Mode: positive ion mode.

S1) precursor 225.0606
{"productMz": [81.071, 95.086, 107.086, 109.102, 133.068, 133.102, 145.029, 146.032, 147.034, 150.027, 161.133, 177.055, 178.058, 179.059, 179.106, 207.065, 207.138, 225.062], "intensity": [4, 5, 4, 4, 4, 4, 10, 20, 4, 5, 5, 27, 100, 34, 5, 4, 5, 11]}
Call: Unknown. It comes off at 14.0 min.

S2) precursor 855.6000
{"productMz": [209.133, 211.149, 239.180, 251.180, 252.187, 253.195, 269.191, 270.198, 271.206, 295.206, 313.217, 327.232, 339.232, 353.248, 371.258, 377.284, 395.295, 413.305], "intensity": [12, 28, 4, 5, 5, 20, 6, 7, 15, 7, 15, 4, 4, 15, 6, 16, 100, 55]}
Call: Unknown. It comes off at 14.0 min.

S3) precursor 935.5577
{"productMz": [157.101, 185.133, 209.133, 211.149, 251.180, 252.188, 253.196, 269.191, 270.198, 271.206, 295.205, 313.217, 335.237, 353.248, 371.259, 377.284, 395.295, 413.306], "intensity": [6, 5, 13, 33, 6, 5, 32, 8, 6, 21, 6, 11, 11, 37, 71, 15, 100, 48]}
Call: No confident match or formula. It comes off at 14.0 min.

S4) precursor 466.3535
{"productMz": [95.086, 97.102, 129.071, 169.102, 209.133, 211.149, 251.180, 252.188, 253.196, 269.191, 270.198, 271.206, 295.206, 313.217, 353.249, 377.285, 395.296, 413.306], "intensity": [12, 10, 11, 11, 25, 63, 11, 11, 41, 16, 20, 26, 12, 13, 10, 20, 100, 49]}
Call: Fragment formulas: 413.306 C27H41O3+, 395.296 C27H39O2+, 253.196 C19H25+, 211.149 C16H19+. C27H48NO5+; most likely C27H44O5 as [M+NH4]+. No structure assigned. Likely class: Steroids and steroid derivatives. It comes off at 14.0 min.
Possible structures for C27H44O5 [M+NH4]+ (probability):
7beta,12alpha-Dihydroxy-3-oxo-5beta-cholestan-26-oic acid, CC(CCCC(C)C1CCC2C3C(O)CC4CC(=O)CCC4(C)C3CC(O)C12C)C(=O)O: 0.09
CC(C)CC1(O)CC(C)C2C1C(=O)C1C3C(O)C(O)C4CC(O)CCC4(C)C3CCC12C: 0.04
something else: 0.87

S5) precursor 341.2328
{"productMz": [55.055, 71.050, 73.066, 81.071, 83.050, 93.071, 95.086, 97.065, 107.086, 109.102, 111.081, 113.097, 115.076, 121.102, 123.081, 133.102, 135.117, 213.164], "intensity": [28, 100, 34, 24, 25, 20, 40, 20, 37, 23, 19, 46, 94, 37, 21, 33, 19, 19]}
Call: Fragments: 115.076 C6H11O2+, 113.097 C7H13O+, 71.050 C4H7O+. Composition C19H33O5+; not identified further. It comes off at 14.0 min.

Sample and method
Species: Mus musculus
MS platform: Q-Exactive
Study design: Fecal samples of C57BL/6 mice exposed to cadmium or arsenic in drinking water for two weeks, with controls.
Time: 2 weeks exposure
Method: nanoLC Q-Exactive positive DDA
Strain: C57BL/6
Medium: drinking water
Material: feces
Data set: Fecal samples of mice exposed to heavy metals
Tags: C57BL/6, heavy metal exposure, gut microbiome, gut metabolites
